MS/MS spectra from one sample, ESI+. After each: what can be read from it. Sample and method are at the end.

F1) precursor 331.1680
{"productMz": [69.070, 76.022, 93.070, 95.085, 97.065, 107.085, 109.101, 116.016, 135.117, 136.120, 144.012, 153.128, 162.022, 179.048], "intensity": [0.031, 0.118, 0.335, 0.178, 0.037, 0.448, 0.033, 0.267, 1.000, 0.057, 0.180, 0.138, 0.744, 0.096], "assignment": ["", "C2H6NS+", "C7H9+", "C7H11+", "", "C8H11+", "", "C4H6NOS+", "C10H15+", "", "C5H6NO2S+", "C10H17O+", "C5H8NO3S+", "C5H11N2O3S+"]}
Annotation: The ion is C15H27N2O4S+. Class: Carboxylic acids and derivatives. (p = 0.95). Observed at 134 s.

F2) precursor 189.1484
{"productMz": [67.055, 69.070, 71.049, 79.054, 81.070, 83.086, 93.070, 97.065, 107.086, 109.101, 123.117, 135.117, 153.127, 171.138], "intensity": [0.526, 0.424, 0.776, 0.454, 0.600, 0.226, 0.782, 0.225, 0.866, 0.792, 0.288, 1.000, 0.360, 0.399], "assignment": ["C5H7+", "C5H9+", "C4H7O+", "C6H7+", "C6H9+", "C6H11+", "C7H9+ (loss of C3H12O3)", "C6H9O+ (loss of C4H12O2)", "C8H11+ (loss of C2H10O3)", "C8H13+ (loss of C2H8O3)", "C9H15+ (loss of CH6O3)", "C10H15+ (loss of 3 H2O)", "C10H17O+ (loss of 2 H2O)", "C10H19O2+ (loss of H2O)"]}
Annotation: C10H21O3+; most likely C10H20O3 as [M+H]+. No structure assigned. (p = 0.96). Observed at 121 s.

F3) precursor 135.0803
{"productMz": [55.935, 56.965, 79.055, 84.960, 90.948, 91.054, 97.008, 105.070, 107.049, 107.086, 109.065, 112.046, 126.956, 135.080], "intensity": [0.110, 0.153, 0.474, 0.276, 0.089, 1.000, 0.109, 0.240, 0.077, 0.926, 0.138, 0.130, 0.100, 0.289], "assignment": ["", "", "C6H7+ (loss of C3H4O)", "", "", "C7H7+ (loss of C2H4O)", "", "C8H9+ (loss of CH2O)", "C7H7O+ (loss of C2H4)", "C8H11+ (loss of CO)", "C7H9O+ (loss of C2H2)", "", "", "C9H11O+ (precursor)"]}
Annotation: C9H11O+; most likely C9H10O as [M+H]+. No structure assigned. (p = 0.91). Observed at 90 s.
Chance of each structure for C9H10O [M+H]+: 10% 3,4-Dimethylbenzaldehyde, Cc1ccc(C=O)cc1C; 10% 2,4-Dimethylbenzaldehyde, Cc1ccc(C=O)c(C)c1; 80% none of these

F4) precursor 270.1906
{"productMz": [59.050, 72.079, 89.060, 103.076, 107.070, 109.125, 133.086, 195.122, 253.165], "intensity": [0.077, 0.043, 1.000, 0.057, 0.046, 0.046, 0.465, 0.590, 0.431], "assignment": ["C3H7O+", "", "C4H9O2+", "C5H11O2+", "C4H11O3+", "", "C6H13O3+", "C8H19O5+ (loss of C3H9NO)", "C11H25O6+ (loss of NH3)"]}
Annotation: C11H28NO6+; most likely C11H24O6 as [M+NH4]+. No structure assigned. Class: Organooxygen compounds. (p = 0.98). Observed at 87 s.
Chance of each structure for C11H24O6 [M+NH4]+: 10% CC(CO)OCCOCCOCCOCCO (in silico); 10% CC(O)COCCOCCOCCOCCO; 7% 2,5,8,11,14-Pentaoxahexadecan-16-ol, COCCOCCOCCOCCOCCO; 73% none of these

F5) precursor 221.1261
{"productMz": [72.045, 85.065, 90.055, 91.058, 98.024, 103.075, 116.034, 122.058, 124.076, 142.087, 184.097, 202.107, 203.111, 221.128], "intensity": [0.057, 0.060, 0.710, 0.042, 0.040, 0.050, 0.097, 1.000, 0.074, 0.051, 0.174, 0.216, 0.039, 0.080], "assignment": ["C3H6NO+", "C5H9O+", "C3H8NO2+", "", "", "C5H11O2+", "", "C5H9NNaO+ (loss of C5H9NO)", "C7H10NO+ (loss of C3H8NNaO)", "C7H12NO2+ (loss of C3H6NNa)", "", "", "", "C10H18N2NaO2+ (precursor)"]}
Annotation: The ion is C10H18N2NaO2+. Another ion of the same compound would help confirm this. (p = 0.94). Observed at 30 s.

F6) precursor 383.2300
{"productMz": [70.065, 92.981, 127.086, 155.082, 229.155, 250.858, 273.321, 306.271, 345.744], "intensity": [0.787, 0.055, 1.000, 0.512, 0.085, 0.060, 0.053, 0.059, 0.059], "assignment": ["C4H8N+", "", "C6H11N2O+", "C7H11N2O2+", "C11H21N2O3+", "", "", "", ""]}
Annotation: C18H31N4O5+; most likely C18H30N4O5 as [M+H]+. No structure assigned. Class: Polypeptides. (p = 0.99). Observed at 123 s.
Chance of each structure for C18H30N4O5 [M+H]+: 10% CC(C)CC(NC(=O)C1CCCN1C(=O)C1CCCN1C(=O)CN)C(=O)O (in silico); 6% CCC(C)C(NC(=O)C1CCCN1C(=O)C1CCCN1C(=O)CN)C(=O)O (in silico); 84% none of these

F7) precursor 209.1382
{"productMz": [59.050, 89.060, 103.075, 107.070, 133.086, 151.096, 203.939, 205.039], "intensity": [0.171, 1.000, 0.049, 0.062, 0.182, 0.260, 0.025, 0.022], "assignment": ["C3H7O+", "C4H9O2+", "C5H11O2+", "C4H11O3+", "C6H13O3+ (loss of C3H8O2)", "C6H15O4+ (loss of C3H6O)", "", ""]}
Annotation: The ion is C9H21O5+. Class: Organooxygen compounds. (p = 1.00). Observed at 45 s.

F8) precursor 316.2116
{"productMz": [58.027, 86.097, 102.091, 123.117, 149.060, 192.195, 275.928, 294.905, 316.212], "intensity": [0.035, 0.059, 1.000, 0.162, 0.234, 0.041, 0.044, 0.048, 0.565], "assignment": ["", "C5H12N+", "C5H12NO+", "C9H15+", "C9H9O2+", "", "", "", "C16H30NO5+ (precursor)"]}
Annotation: C16H30NO5+; most likely C16H29NO5 as [M+H]+. No structure assigned. (p = 0.92). Observed at 110 s.
Chance of each structure for C16H29NO5 [M+H]+: 10% COC(=O)CCC(=O)OCCN1C(C)(C)CC(O)CC1(C)C; 4% CC1(C)CC(OC(=O)CCCC(=O)O)CC(C)(C)N1CCO (in silico); 4% COC(=O)CCC(=O)OC1CC(C)(C)N(CCO)C(C)(C)C1 (in silico); 82% none of these

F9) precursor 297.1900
{"productMz": [59.050, 87.044, 89.060, 90.063, 103.039, 103.075, 107.070, 133.086, 147.102, 151.096, 177.112, 195.123, 239.148], "intensity": [0.115, 0.049, 1.000, 0.021, 0.027, 0.047, 0.029, 0.436, 0.028, 0.026, 0.051, 0.028, 0.053], "assignment": ["C3H7O+", "C4H7O2+", "C4H9O2+", "", "", "C5H11O2+", "C4H11O3+", "C6H13O3+", "C7H15O3+", "C6H15O4+", "C8H17O4+", "C8H19O5+", ""]}
Annotation: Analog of Tetraethyleneglycol monobutyl ether (CCCCOCCOCCOCCOCCO); mass difference +46.0055, +CH2O2. (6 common, 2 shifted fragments) Likely C13H28O7, observed as [M+H]+. The scaffold is a hypothesis. Observed at 133 s.

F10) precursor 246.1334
{"productMz": [83.049, 85.029, 98.096, 101.060, 126.091, 144.102, 152.071, 164.107, 170.081, 187.058, 192.102, 210.113, 228.123, 246.133], "intensity": [0.126, 0.361, 0.198, 0.204, 0.456, 0.277, 0.893, 0.120, 0.319, 0.134, 0.274, 1.000, 0.821, 0.555], "assignment": ["C5H7O+", "C4H5O2+", "C6H12N+", "C5H9O2+", "C7H12NO+", "C7H14NO2+", "C8H10NO2+ (loss of C3H10O3)", "C10H14NO+ (loss of CH6O4)", "C8H12NO3+ (loss of C3H8O2)", "", "C11H14NO2+ (loss of 3 H2O)", "C11H16NO3+ (loss of 2 H2O)", "C11H18NO4+ (loss of H2O)", "C11H20NO5+ (precursor)"]}
Annotation: C11H20NO5+; most likely C11H19NO5 as [M+H]+. No structure assigned. (p = 0.71). Observed at 45 s.

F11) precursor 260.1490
{"productMz": [70.029, 74.024, 123.117, 125.096, 133.101, 135.081, 187.133, 189.112, 196.133, 214.144, 225.113, 237.908, 242.139, 260.148], "intensity": [0.097, 0.648, 0.341, 0.185, 0.068, 0.092, 0.532, 0.236, 1.000, 0.698, 0.112, 0.317, 0.079, 0.249], "assignment": ["C3H4NO+", "C2H4NO2+", "C9H15+", "C8H13O+", "C10H13+", "C9H11O+", "C10H19O3+ (loss of C2H3NO2)", "C9H17O4+ (loss of C3H5NO)", "C11H18NO2+ (loss of CH2O2 + H2O)", "C11H20NO3+ (loss of CH2O2)", "C12H17O4+ (loss of H2O + NH3)", "", "C12H20NO4+ (loss of H2O)", "C12H22NO5+ (precursor)"]}
Annotation: C12H22NO5+; most likely C12H21NO5 as [M+H]+. No structure assigned. (p = 0.96). Observed at 124 s.

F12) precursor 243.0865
{"productMz": [69.034, 85.028, 87.044, 107.049, 123.044, 125.023, 135.044, 137.060, 153.055, 179.071, 189.054, 207.066, 225.076, 243.085], "intensity": [0.168, 0.322, 0.148, 0.147, 0.159, 0.727, 0.322, 0.276, 0.381, 0.353, 0.162, 0.522, 0.380, 1.000], "assignment": ["C4H5O+", "C4H5O2+", "C4H7O2+", "C7H7O+", "C7H7O2+", "C6H5O3+", "C8H7O2+", "C8H9O2+", "C8H9O3+ (loss of C3H6O3)", "C10H11O3+ (loss of CH2O2 + H2O)", "C11H9O3+ (loss of 3 H2O)", "C11H11O4+ (loss of 2 H2O)", "C11H13O5+ (loss of H2O)", "C11H15O6+ (precursor)"]}
Annotation: Best formula C11H14O6 as [M+H]+; not identified further. Observed at 34 s.

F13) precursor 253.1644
{"productMz": [59.050, 89.060, 104.870, 107.071, 133.086, 195.122], "intensity": [0.064, 1.000, 0.042, 0.045, 0.377, 0.263], "assignment": ["C3H7O+", "C4H9O2+", "", "C4H11O3+", "C6H13O3+", "C8H19O5+ (loss of C3H6O)"]}
Annotation: C11H25O6+; most likely C11H24O6 as [M+H]+. No structure assigned. Class: Organooxygen compounds. (p = 1.00). Observed at 85 s.
Chance of each structure for C11H24O6 [M+H]+: 11% CC(CO)OCCOCCOCCOCCO (in silico); 89% none of these

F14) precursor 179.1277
{"productMz": [59.050, 103.075, 119.049, 155.975], "intensity": [1.000, 0.166, 0.036, 0.111], "assignment": ["C3H7O+", "C5H11O2+ (loss of C3H8O2)", "", ""]}
Annotation: C8H19O4+; most likely C8H18O4 as [M+H]+. No structure assigned. Class: Organooxygen compounds. (p = 0.99). Observed at 51 s.
Chance of each structure for C8H18O4 [M+H]+: 30% 2-(2-(2-ethoxyethoxy)ethoxy)ethanol, COCCOCCOCCOC; 4% 1-[2-(2-hydroxypropoxy)ethoxy]propan-2-ol, CC(O)COCCOCC(C)O; 66% none of these

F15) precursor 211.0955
{"productMz": [58.932, 59.050, 80.948, 82.027, 83.015, 84.960, 95.086, 105.033, 149.060, 165.139, 193.085, 193.133], "intensity": [0.055, 0.098, 0.061, 0.071, 0.065, 0.108, 0.064, 0.527, 1.000, 0.254, 0.135, 0.259], "assignment": ["", "C3H7O+", "", "", "", "", "C7H11+", "C7H5O+", "C9H9O2+ (loss of C2H6O2)", "", "C11H13O3+ (loss of H2O)", ""]}
Annotation: C11H15O4+; most likely C11H14O4 as [M+H]+. No structure assigned. Class: Benzene and substituted derivatives. (p = 0.94). Observed at 114 s.
Chance of each structure for C11H14O4 [M+H]+: 51% 2-(2-Hydroxyethoxy)ethyl benzoate, O=C(OCCOCCO)c1ccccc1; 49% none of these

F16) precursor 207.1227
{"productMz": [84.960, 87.044, 101.060, 102.970, 143.997, 147.044, 149.060, 184.969], "intensity": [0.194, 1.000, 0.184, 0.059, 0.084, 0.191, 0.086, 0.125], "assignment": ["", "C4H7O2+", "C5H9O2+", "", "", "", "", ""]}
Annotation: C9H19O5+; most likely C9H18O5 as [M+H]+. No structure assigned. (p = 0.96). Observed at 113 s.

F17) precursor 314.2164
{"productMz": [59.050, 87.044, 89.060, 90.063, 103.075, 107.070, 133.086, 147.101, 151.096, 177.112, 195.123, 239.149, 297.190], "intensity": [0.088, 0.045, 1.000, 0.022, 0.046, 0.031, 0.638, 0.042, 0.039, 0.084, 0.058, 0.160, 0.195], "assignment": ["C3H7O+", "C4H7O2+", "C4H9O2+", "", "C5H11O2+", "", "C6H13O3+", "C7H15O3+", "", "", "C8H19O5+", "C10H23O6+ (loss of C3H9NO)", "C13H29O7+ (loss of NH3)"]}
Annotation: C13H32NO7+; most likely C13H28O7 as [M+NH4]+. No structure assigned. Class: Organooxygen compounds. (p = 1.00). Observed at 133 s.
Chance of each structure for C13H28O7 [M+NH4]+: 30% hexaethylene glycol monomethyl ether, COCCOCCOCCOCCOCCOCCO; 25% OCCCOCCOCCOCCOCCOCCO; 7% CC(O)COCCOCCOCCOCCOCCO; 38% none of these

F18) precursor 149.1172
{"productMz": [57.034, 59.050, 71.930, 73.065, 89.940, 97.008, 99.003, 105.033, 107.950, 121.028, 122.019, 125.961, 130.966, 132.003], "intensity": [0.040, 0.896, 0.051, 1.000, 0.100, 0.070, 0.181, 0.181, 0.173, 0.030, 0.555, 0.241, 0.197, 0.109], "assignment": ["C3H5O+ (loss of C4H12O2)", "C3H7O+ (loss of C4H10O2)", "", "C4H9O+ (loss of C3H8O2)", "", "", "", "", "", "", "", "", "", ""]}
Annotation: C7H17O3+; most likely C7H16O3 as [M+H]+. No structure assigned. Class: Organooxygen compounds. (p = 0.94). Observed at 79 s.

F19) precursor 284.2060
{"productMz": [59.050, 87.044, 89.060, 90.063, 103.075, 107.071, 133.086, 134.089, 147.101, 151.097, 191.128, 209.138, 267.180, 267.207], "intensity": [0.398, 0.052, 1.000, 0.020, 0.249, 0.027, 0.859, 0.027, 0.070, 0.123, 0.153, 0.207, 0.356, 0.021], "assignment": ["C3H7O+", "C4H7O2+", "C4H9O2+", "", "C5H11O2+", "", "C6H13O3+", "", "C7H15O3+", "C6H15O4+", "C9H19O4+ (loss of C3H11NO2)", "C9H21O5+ (loss of C3H9NO)", "C12H27O6+ (loss of NH3)", ""]}
Annotation: C12H30NO6+; most likely C12H26O6 as [M+NH4]+. No structure assigned. Class: Organooxygen compounds. (p = 0.99). Observed at 137 s.
Chance of each structure for C12H26O6 [M+NH4]+: 5% CC(CO)OCC(C)OCCOCCOCCO (in silico); 5% CC(O)COC(C)COCCOCCOCCO (in silico); 3% COCCOCCOCCOCCOC(C)CO; 87% none of these

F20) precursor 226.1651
{"productMz": [59.050, 84.960, 89.060, 103.075, 107.070, 113.964, 133.086, 151.096, 163.038, 184.969, 191.128, 203.938, 209.079, 209.140], "intensity": [0.250, 0.038, 1.000, 0.176, 0.053, 0.060, 0.675, 0.478, 0.059, 0.063, 0.038, 0.047, 0.042, 0.371], "assignment": ["C3H7O+", "", "C4H9O2+", "C5H11O2+", "C4H11O3+", "", "C6H13O3+ (loss of C3H11NO2)", "C6H15O4+ (loss of C3H9NO)", "", "", "", "", "", ""]}
Annotation: C9H24NO5+; most likely C9H20O5 as [M+NH4]+. No structure assigned. Class: Organooxygen compounds. (p = 0.98). Observed at 47 s.
Chance of each structure for C9H20O5 [M+NH4]+: 45% COCCOCCOCCOCCO; 5% 3-[2-[2-(2-hydroxyethoxy)ethoxy]ethoxy]propan-1-ol, OCCCOCCOCCOCCO (in silico); 3% 1-[2-[2-(2-hydroxyethoxy)ethoxy]ethoxy]propan-2-ol, CC(O)COCCOCCOCCO (in silico); 47% none of these

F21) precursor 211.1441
{"productMz": [100.076, 105.034, 111.044, 147.092, 149.060, 151.123, 187.916, 188.925, 193.097, 193.134, 193.930, 194.081, 205.927, 211.144], "intensity": [0.197, 0.241, 0.468, 0.093, 0.357, 0.366, 0.134, 0.174, 0.163, 0.086, 0.207, 0.073, 0.144, 1.000], "assignment": ["C5H10NO+", "C7H5O+", "C6H7O2+", "C9H11N2+ (loss of C2H8O2)", "", "C9H15N2+ (loss of C2H4O2)", "", "", "", "C11H17N2O+ (loss of H2O)", "", "", "", "C11H19N2O2+ (precursor)"]}
Annotation: The ion is C11H19N2O2+. (p = 0.93). Observed at 37 s.

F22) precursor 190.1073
{"productMz": [70.065, 84.081, 87.044, 88.076, 103.054, 107.049, 116.071, 128.951, 130.032, 131.049, 134.081, 144.102, 146.961, 149.961], "intensity": [1.000, 0.051, 0.069, 0.060, 0.058, 0.054, 0.556, 0.138, 0.070, 0.047, 0.045, 0.046, 0.103, 0.047], "assignment": ["C4H8N+", "C5H10N+", "C4H7O2+", "C4H10NO+", "", "C7H7O+ (loss of CH9NO3)", "C5H10NO2+ (loss of C3H6O2)", "", "", "", "C5H12NO3+ (loss of C3H4O)", "C7H14NO2+ (loss of CH2O2)", "", ""]}
Annotation: The ion is C8H16NO4+. Class: Carboxylic acids and derivatives. (p = 1.00). Observed at 27 s.

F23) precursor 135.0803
{"productMz": [55.935, 56.965, 79.054, 84.960, 91.054, 93.070, 105.070, 107.049, 107.086, 109.065, 115.054, 117.070, 118.073, 135.080], "intensity": [0.038, 0.104, 0.222, 0.093, 0.362, 0.114, 0.098, 0.047, 0.271, 0.038, 0.396, 1.000, 0.074, 0.208], "assignment": ["", "", "C6H7+ (loss of C3H4O)", "", "C7H7+ (loss of C2H4O)", "C7H9+ (loss of C2H2O)", "C8H9+ (loss of CH2O)", "C7H7O+ (loss of C2H4)", "C8H11+ (loss of CO)", "", "", "C9H9+ (loss of H2O)", "", "C9H11O+ (precursor)"]}
Annotation: The ion is C9H11O+. (p = 1.00). Observed at 123 s.

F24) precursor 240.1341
{"productMz": [89.060, 101.060, 122.071, 133.086, 176.119, 193.931, 195.123, 204.113, 211.941, 222.077, 222.125, 223.072, 223.109, 240.135], "intensity": [0.076, 0.059, 0.022, 0.052, 0.047, 0.023, 0.096, 0.519, 0.025, 0.022, 0.352, 0.024, 0.041, 1.000], "assignment": ["", "C5H9O2+", "C6H8N3+", "", "C10H14N3+ (loss of CH2O2 + H2O)", "", "", "C11H14N3O+ (loss of 2 H2O)", "", "", "C11H16N3O2+ (loss of H2O)", "", "", "C11H18N3O3+ (precursor)"]}
Annotation: C11H18N3O3+; most likely C11H17N3O3 as [M+H]+. No structure assigned. (p = 0.92). Observed at 35 s.

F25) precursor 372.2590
{"productMz": [72.081, 87.044, 89.060, 133.086, 177.112, 239.149, 283.174, 327.201, 328.205, 372.259], "intensity": [0.030, 0.023, 1.000, 0.702, 0.227, 0.045, 0.034, 0.553, 0.025, 0.088], "assignment": ["", "", "C4H9O2+", "C6H13O3+", "C8H17O4+", "C10H23O6+", "", "C14H31O8+ (loss of C2H7N)", "", "C16H38NO8+ (precursor)"]}
Annotation: C16H38NO8+; most likely C16H34O8 as [M+NH4]+. No structure assigned. Class: Organooxygen compounds. (p = 0.95). Observed at 129 s.
Chance of each structure for C16H34O8 [M+NH4]+: 20% CCOCCOCCOCCOCCOCCOCCOCCO; 80% none of these

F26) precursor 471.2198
{"productMz": [70.029, 84.045, 86.096, 87.055, 133.061, 181.061, 226.083, 229.118, 246.145, 294.144, 311.171, 339.167, 391.162], "intensity": [0.029, 0.124, 1.000, 0.070, 0.410, 0.031, 0.066, 0.025, 0.069, 0.089, 0.098, 0.072, 0.059], "assignment": ["", "C4H6NO+", "C5H12N+", "C3H7N2O+", "C4H9N2O3+", "", "C9H12N3O4+", "", "C10H20N3O4+", "C14H20N3O4+", "C14H23N4O4+", "C15H23N4O5+", "C18H23N4O6+ (loss of CH8N2O2)"]}
Annotation: C19H31N6O8+; most likely C19H30N6O8 as [M+H]+. No structure assigned. (p = 0.99). Observed at 43 s.
Chance of each structure for C19H30N6O8 [M+H]+: 20% CC(C)CC(NC(=O)C(CC(N)=O)NC(=O)C1CCC(=O)N1)C(=O)NC(CC(N)=O)C(=O)O (in silico); 80% none of these

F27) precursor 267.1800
{"productMz": [59.050, 87.044, 89.060, 103.075, 107.070, 133.086, 147.101, 151.097, 191.128, 209.138], "intensity": [0.535, 0.071, 1.000, 0.126, 0.054, 0.636, 0.027, 0.100, 0.041, 0.059], "assignment": ["C3H7O+", "C4H7O2+", "C4H9O2+", "C5H11O2+", "C4H11O3+", "C6H13O3+", "", "C6H15O4+", "C9H19O4+ (loss of C3H8O2)", "C9H21O5+ (loss of C3H6O)"]}
Annotation: The ion is C12H27O6+. Class: Organooxygen compounds. (p = 1.00). Observed at 137 s.

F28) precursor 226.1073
{"productMz": [84.960, 90.977, 100.076, 124.039, 126.055, 163.076, 180.102, 184.969, 191.070, 203.939, 207.078, 208.097, 208.944, 226.108], "intensity": [0.086, 0.089, 0.133, 0.073, 0.083, 0.086, 0.305, 0.151, 0.608, 0.138, 0.129, 0.370, 0.082, 1.000], "assignment": ["", "", "C5H10NO+", "C6H6NO2+", "C6H8NO2+", "C10H11O2+ (loss of CH5NO2)", "C10H14NO2+ (loss of CH2O2)", "", "C11H11O3+ (loss of H2O + NH3)", "", "", "C11H14NO3+ (loss of H2O)", "", "C11H16NO4+ (precursor)"]}
Annotation: The ion is C11H16NO4+. (p = 0.99). Observed at 76 s.

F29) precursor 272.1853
{"productMz": [58.066, 84.081, 84.960, 100.877, 115.039, 123.117, 140.143, 192.910, 210.921, 220.905, 238.917, 243.192, 248.900, 272.185], "intensity": [1.000, 0.055, 0.183, 0.046, 0.044, 0.259, 0.052, 0.228, 0.073, 0.051, 0.076, 0.043, 0.175, 0.861], "assignment": ["C3H8N+", "C5H10N+", "", "", "C5H7O3+", "C9H15+", "C9H18N+", "", "", "", "", "", "", "C14H26NO4+ (precursor)"]}
Annotation: C14H26NO4+; most likely C14H25NO4 as [M+H]+. No structure assigned. (p = 0.99). Observed at 126 s.
Chance of each structure for C14H25NO4 [M+H]+: 30% COC(=O)CCC(=O)OC1CC(C)(C)NC(C)(C)C1; 28% CC1(C)CC(OC(=O)CCCC(=O)O)CC(C)(C)N1; 4% CC(CC(=O)OC1CC(C)(C)NC(C)(C)C1)C(=O)O; 38% none of these

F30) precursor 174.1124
{"productMz": [86.096, 87.100, 122.019, 128.107, 130.065, 132.003, 132.102, 148.977, 150.014, 151.938], "intensity": [1.000, 0.026, 0.081, 0.188, 0.046, 0.026, 0.248, 0.023, 0.142, 0.024], "assignment": ["C5H12N+ (loss of C3H4O3)", "", "", "C7H14NO+ (loss of CH2O2)", "", "", "C6H14NO2+ (loss of C2H2O)", "", "", ""]}
Annotation: C8H16NO3+; most likely C8H15NO3 as [M+H]+. No structure assigned. Class: Carboxylic acids and derivatives. (p = 1.00). Observed at 133 s.
Chance of each structure for C8H15NO3 [M+H]+: 19% N-acetyl-l-leucine, CC(=O)NC(CC(C)C)C(=O)O; 12% N-Acetyl-allo-isoleucine, CCC(C)C(NC(C)=O)C(=O)O; 10% N-acetyl-d-norleucine, CCCCC(NC(C)=O)C(=O)O; 59% none of these

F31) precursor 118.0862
{"productMz": [55.055, 56.050, 58.066, 59.050, 59.073, 72.081, 82.065, 83.049, 100.076, 101.060, 102.063, 113.964, 118.086], "intensity": [0.114, 0.085, 0.060, 0.026, 0.073, 0.103, 0.012, 0.051, 0.075, 0.255, 0.008, 0.006, 1.000], "assignment": ["C4H7+ (loss of CH5NO2)", "C3H6N+ (loss of C2H6O2)", "C3H8N+ (loss of C2H4O2)", "C3H7O+ (loss of C2H5NO)", "", "C4H10N+ (loss of CH2O2)", "C5H8N+ (loss of 2 H2O)", "C5H7O+ (loss of H2O + NH3)", "C5H10NO+ (loss of H2O)", "C5H9O2+ (loss of NH3)", "", "", "C5H12NO2+ (precursor)"]}
Annotation: C5H11NO2, [M+H]+: 5-aminopentanoate or an isomer (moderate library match). NCCCCC(=O)O The isomer 3-Amino-2,2-dimethylpropanoic acid (CC(C)(CN)C(=O)O) fits about as well. Compound class: Organic acids and derivatives > Carboxylic acids and derivatives. Observed at 38 s.

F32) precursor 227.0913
{"productMz": [73.029, 84.960, 86.097, 123.044, 140.047, 155.070, 163.940, 180.102, 181.049, 181.951, 182.053, 203.938, 209.081, 227.092], "intensity": [0.434, 0.032, 0.160, 0.086, 0.489, 0.698, 0.154, 0.095, 1.000, 0.130, 0.030, 0.033, 0.245, 0.188], "assignment": ["C3H5O2+", "", "", "C7H7O2+", "C7H8O3+•", "C8H11O3+ (loss of C3H4O2)", "", "", "C9H9O4+ (loss of C2H6O)", "", "", "", "C11H13O4+ (loss of H2O)", "C11H15O5+ (precursor)"]}
Annotation: Level 4: C11H14O5 | [M+H]+. Observed at 140 s.

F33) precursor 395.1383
{"productMz": [57.065, 70.065, 94.066, 99.044, 108.044, 117.055, 124.087, 156.012, 192.105, 204.044, 204.775, 216.173, 364.751, 395.137], "intensity": [0.062, 0.081, 0.088, 0.250, 0.094, 0.249, 0.154, 0.119, 0.077, 0.548, 0.063, 0.076, 0.077, 1.000], "assignment": ["", "C4H8N+", "C6H8N+", "C5H7O2+", "C6H6NO+", "C5H9O3+", "C6H10N3+", "C6H6NO2S+", "C8H18NO2S+", "", "", "", "", "C17H23N4O5S+ (precursor)"]}
Annotation: C17H23N4O5S+; most likely C17H22N4O5S as [M+H]+. No structure assigned. Class: Benzene and substituted derivatives. (p = 0.94). Observed at 141 s.

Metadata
Organism or sample type: Homo sapiens
Mass spectrometer: Q Exactive
Preparation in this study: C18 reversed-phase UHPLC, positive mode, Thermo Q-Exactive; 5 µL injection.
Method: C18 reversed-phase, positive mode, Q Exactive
Time: 10:00
Project: SEED - - part 1 Jan 2018
